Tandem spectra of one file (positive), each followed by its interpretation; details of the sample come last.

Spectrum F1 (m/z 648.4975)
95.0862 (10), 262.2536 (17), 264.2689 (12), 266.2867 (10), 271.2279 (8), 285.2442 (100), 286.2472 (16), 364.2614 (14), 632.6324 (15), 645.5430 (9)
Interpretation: C35H71NO7P+; most likely C35H70NO7P as [M+H]+. No structure assigned. Confidence 0.97. Observed at 593 s.
Fragment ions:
- m/z 364.2614 C18H39NO4P+
- m/z 285.2442 C17H33O3+
- m/z 271.2279 C16H31O3+
- m/z 266.2867 C18H36N+
- m/z 264.2689 C18H34N+
- m/z 262.2536 C18H32N+
- m/z 95.0862 C7H11+

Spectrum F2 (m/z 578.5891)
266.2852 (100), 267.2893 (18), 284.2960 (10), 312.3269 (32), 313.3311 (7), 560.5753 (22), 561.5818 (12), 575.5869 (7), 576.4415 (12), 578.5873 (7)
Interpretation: Ion formula C38H76NO2+; adduct and structure open. Confidence 1.00. Observed at 601 s.
Chance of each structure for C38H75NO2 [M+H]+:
- N-[(E,2S,3R)-3-hydroxyoctadec-4-en-2-yl]icosanamide, CCCCCCCCCCCCCC=CC(O)C(C)NC(=O)CCCCCCCCCCCCCCCCCCC: 0.22
- other: 0.78
Fragment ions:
- m/z 578.5873 C38H76NO2+ (precursor)
- m/z 560.5753 C38H74NO+ (H2O lost)
- m/z 312.3269 C20H42NO+
- m/z 284.2960 C18H38NO+
- m/z 266.2852 C18H36N+

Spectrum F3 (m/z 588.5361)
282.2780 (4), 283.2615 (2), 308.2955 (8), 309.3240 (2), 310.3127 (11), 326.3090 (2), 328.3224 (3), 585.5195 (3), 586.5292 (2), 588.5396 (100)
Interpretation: C36H71NNaO3+; most likely C36H71NO3 as [M+Na]+. No structure assigned. This ion alone may not settle the call. Confidence 0.92. Observed at 613 s.
Fragment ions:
- m/z 588.5396 C36H71NNaO3+ (precursor)
- m/z 328.3224 C20H42NO2+
- m/z 310.3127 C20H40NO+

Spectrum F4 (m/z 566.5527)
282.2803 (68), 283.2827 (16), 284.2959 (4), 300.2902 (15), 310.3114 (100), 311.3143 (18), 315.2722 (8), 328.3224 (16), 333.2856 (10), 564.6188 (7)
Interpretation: C36H72NO3+; most likely C36H71NO3 as [M+H]+. No structure assigned. Confidence 0.97. Observed at 613 s.
Chance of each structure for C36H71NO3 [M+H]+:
- CCCCCCCCCCCCCCCCCC(=O)NCCOC(=O)CCCCCCCCCCCCCCC (in silico): 0.08
- CCCCCCCCCCCCCCCCCC(=O)OCCNC(=O)CCCCCCCCCCCCCCC (in silico): 0.06
- N-hexadecanoyl-N-(2-hydroxyethyl)octadecanamide, CCCCCCCCCCCCCCCCCC(=O)N(CCO)C(=O)CCCCCCCCCCCCCCC: 0.05
- other: 0.81
Fragment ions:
- m/z 328.3224 C20H42NO2+
- m/z 310.3114 C20H40NO+
- m/z 300.2902 C18H38NO2+
- m/z 284.2959 C18H38NO+
- m/z 282.2803 C18H36NO+

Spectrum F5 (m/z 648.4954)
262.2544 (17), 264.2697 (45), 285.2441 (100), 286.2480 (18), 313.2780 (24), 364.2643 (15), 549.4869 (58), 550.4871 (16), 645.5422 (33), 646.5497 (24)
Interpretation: Ion formula C35H71NO7P+; adduct and structure open. Class: Glycerophospholipids. Confidence 1.00. Observed at 618 s.
Fragment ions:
- m/z 550.4871 C34H64NO4+ (CH7O3P lost)
- m/z 549.4869 C35H65O4+ (H6NO3P lost)
- m/z 364.2643 C18H39NO4P+
- m/z 313.2780 C22H35N+•
- m/z 285.2441 C17H33O3+
- m/z 264.2697 C18H34N+
- m/z 262.2544 C18H32N+

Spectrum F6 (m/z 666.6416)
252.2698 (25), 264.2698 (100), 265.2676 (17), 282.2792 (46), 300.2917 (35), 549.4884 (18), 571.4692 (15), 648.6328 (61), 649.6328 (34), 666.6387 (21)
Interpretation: C42H84NO4+; most likely C42H83NO4 as [M+H]+. No structure assigned. Class: Sphingolipids. Confidence 0.95. Observed at 621 s.
Fragment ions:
- m/z 666.6387 C42H84NO4+ (precursor)
- m/z 648.6328 C42H82NO3+ (H2O lost)
- m/z 300.2917 C18H38NO2+
- m/z 282.2792 C18H36NO+
- m/z 264.2698 C18H34N+
- m/z 252.2698 C17H34N+

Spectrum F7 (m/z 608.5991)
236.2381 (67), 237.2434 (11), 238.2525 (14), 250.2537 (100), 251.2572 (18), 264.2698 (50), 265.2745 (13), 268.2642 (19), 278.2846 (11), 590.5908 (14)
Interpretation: Lipid: Cer 39:1;O2 (C39H77NO3, [M+H]+). Only the total of carbons and double bonds is known. Observed at 634 s.
Fragment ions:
- m/z 590.5908 C39H76NO2+ (H2O lost)
- m/z 278.2846 C19H36N+
- m/z 268.2642 C17H34NO+
- m/z 264.2698 C18H34N+
- m/z 250.2537 C17H32N+
- m/z 238.2525 C16H32N+
- m/z 236.2381 C16H30N+

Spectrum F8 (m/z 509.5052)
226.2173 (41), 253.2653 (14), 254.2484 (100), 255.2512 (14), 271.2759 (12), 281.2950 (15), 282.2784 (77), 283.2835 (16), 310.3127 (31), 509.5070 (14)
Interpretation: C32H65N2O2+; most likely C32H64N2O2 as [M+H]+. No structure assigned. Confidence 0.94. Observed at 639 s.
Chance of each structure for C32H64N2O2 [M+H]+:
- N-[2-(tetradecanoylamino)ethyl]hexadecanamide, CCCCCCCCCCCCCCCC(=O)NCCNC(=O)CCCCCCCCCCCCC: 0.50
- other: 0.50
Fragment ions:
- m/z 509.5070 C32H65N2O2+ (precursor)
- m/z 310.3127 C20H40NO+
- m/z 282.2784 C18H36NO+
- m/z 281.2950 C18H37N2+
- m/z 271.2759 C16H35N2O+
- m/z 254.2484 C16H32NO+
- m/z 253.2653 C16H33N2+
- m/z 226.2173 C14H28NO+

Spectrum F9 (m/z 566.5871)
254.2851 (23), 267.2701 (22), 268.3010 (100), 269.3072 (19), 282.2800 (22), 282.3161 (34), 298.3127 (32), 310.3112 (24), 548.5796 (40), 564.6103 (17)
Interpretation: Ion formula probably C37H76NO2+. Confidence 0.83. Observed at 648 s.
Fragment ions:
- m/z 548.5796 C37H74NO+ (H2O lost)
- m/z 310.3112 C20H40NO+
- m/z 298.3127 C19H40NO+
- m/z 282.3161 C19H40N+
- m/z 282.2800 C18H36NO+
- m/z 268.3010 C18H38N+
- m/z 267.2701 C18H35O+
- m/z 254.2851 C17H36N+

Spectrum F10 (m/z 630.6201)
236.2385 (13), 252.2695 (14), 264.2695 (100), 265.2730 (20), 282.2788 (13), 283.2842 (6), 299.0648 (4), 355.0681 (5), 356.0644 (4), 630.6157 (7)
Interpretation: Level 3: Cer 18:1;O2/24:1 | C42H81NO3 | [M+H-H2O]+. Observed at 681 s.
Fragment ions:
- m/z 630.6157 C42H80NO2+ (precursor)
- m/z 282.2788 C18H36NO+
- m/z 264.2695 C18H34N+
- m/z 252.2695 C17H34N+
- m/z 236.2385 C16H30N+

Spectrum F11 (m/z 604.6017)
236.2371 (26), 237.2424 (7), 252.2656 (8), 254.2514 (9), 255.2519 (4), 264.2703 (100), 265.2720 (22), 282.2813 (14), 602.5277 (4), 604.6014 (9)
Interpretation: [M+H-H2O]+ of Cer 18:1;O2/22:0, C40H79NO3 (rule-based lipid annotation). Observed at 683 s.
Fragment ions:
- m/z 604.6014 C40H78NO2+ (precursor)
- m/z 282.2813 C18H36NO+
- m/z 264.2703 C18H34N+
- m/z 236.2371 C16H30N+

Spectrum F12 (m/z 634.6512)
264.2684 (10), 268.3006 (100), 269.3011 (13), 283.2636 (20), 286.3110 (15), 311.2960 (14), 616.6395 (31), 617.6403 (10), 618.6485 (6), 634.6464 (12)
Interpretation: Ion formula C42H84NO2+; adduct and structure open. Confidence 1.00. Observed at 687 s.
Fragment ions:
- m/z 634.6464 C42H84NO2+ (precursor)
- m/z 616.6395 C42H82NO+ (H2O lost)
- m/z 311.2960 C20H39O2+
- m/z 286.3110 C18H40NO+
- m/z 283.2636 C18H35O2+
- m/z 268.3006 C18H38N+
- m/z 264.2684 C18H34N+

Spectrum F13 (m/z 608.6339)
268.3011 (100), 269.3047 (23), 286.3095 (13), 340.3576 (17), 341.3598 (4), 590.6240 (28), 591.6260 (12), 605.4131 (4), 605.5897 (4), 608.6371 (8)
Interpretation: C40H82NO2+; most likely C40H81NO2 as [M+H]+. No structure assigned. Confidence 0.96. Observed at 692 s.
Chance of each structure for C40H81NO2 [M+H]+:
- N-[(2S,3R)-3-hydroxyoctadecan-2-yl]docosanamide, CCCCCCCCCCCCCCCCCCCCCC(=O)NC(C)C(O)CCCCCCCCCCCCCCC: 0.22
- CCCCCCCCCCCCCCCCCCCCCC(=O)NC(CO)CCCCCCCCCCCCCCCC (in silico): 0.03
- other: 0.75
Fragment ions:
- m/z 608.6371 C40H82NO2+ (precursor)
- m/z 590.6240 C40H80NO+ (H2O lost)
- m/z 340.3576 C22H46NO+
- m/z 286.3095 C18H40NO+
- m/z 268.3011 C18H38N+

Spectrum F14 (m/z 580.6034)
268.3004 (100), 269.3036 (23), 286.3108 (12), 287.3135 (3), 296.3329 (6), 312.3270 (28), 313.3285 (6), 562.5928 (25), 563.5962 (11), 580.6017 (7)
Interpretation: C38H78NO2+; most likely C38H77NO2 as [M+H]+. No structure assigned. Confidence 0.95. Observed at 696 s.
Fragment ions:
- m/z 580.6017 C38H78NO2+ (precursor)
- m/z 562.5928 C38H76NO+ (H2O lost)
- m/z 312.3270 C20H42NO+
- m/z 296.3329 C20H42N+
- m/z 286.3108 C18H40NO+
- m/z 268.3004 C18H38N+

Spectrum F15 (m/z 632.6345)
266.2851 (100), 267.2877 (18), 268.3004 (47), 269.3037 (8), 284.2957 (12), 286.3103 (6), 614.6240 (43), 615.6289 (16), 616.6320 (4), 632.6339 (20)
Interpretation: Ion formula probably C42H82NO2+. Confidence 0.79. Observed at 699 s.
Fragment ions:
- m/z 632.6339 C42H82NO2+ (precursor)
- m/z 614.6240 C42H80NO+ (H2O lost)
- m/z 286.3103 C18H40NO+
- m/z 284.2957 C18H38NO+
- m/z 268.3004 C18H38N+
- m/z 266.2851 C18H36N+

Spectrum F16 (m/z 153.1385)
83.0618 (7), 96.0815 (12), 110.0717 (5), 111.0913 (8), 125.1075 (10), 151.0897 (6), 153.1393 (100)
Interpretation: Ion formula C9H17N2+; adduct and structure open. Class: Azepanes. Confidence 1.00. Observed at 723 s.
Fragment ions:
- m/z 153.1393 C9H17N2+ (precursor)
- m/z 125.1075 C7H13N2+ (C2H4 lost)
- m/z 111.0913 C6H11N2+ (C3H6 lost)
- m/z 96.0815 C6H10N+ (C3H7N lost)
- m/z 83.0618 C4H7N2+ (C5H10 lost)

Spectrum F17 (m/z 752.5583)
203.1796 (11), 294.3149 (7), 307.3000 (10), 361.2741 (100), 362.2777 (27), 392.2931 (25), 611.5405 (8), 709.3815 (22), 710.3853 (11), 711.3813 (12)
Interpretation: C43H79NO7P+; most likely C43H78NO7P as [M+H]+. No structure assigned. Class: Glycerophospholipids. Confidence 0.96. Observed at 728 s.
Fragment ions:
- m/z 611.5405 C41H71O3+
- m/z 392.2931 C20H43NO4P+
- m/z 361.2741 C23H37O3+
- m/z 307.3000 C21H39O+
- m/z 294.3149 C20H40N+
- m/z 203.1796 C15H23+

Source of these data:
Organism: Homo sapiens
MS platform: maXis
Extract: methanol
Time: time point 9
Material: saliva
Study: SEED - Saliva Metabolomics
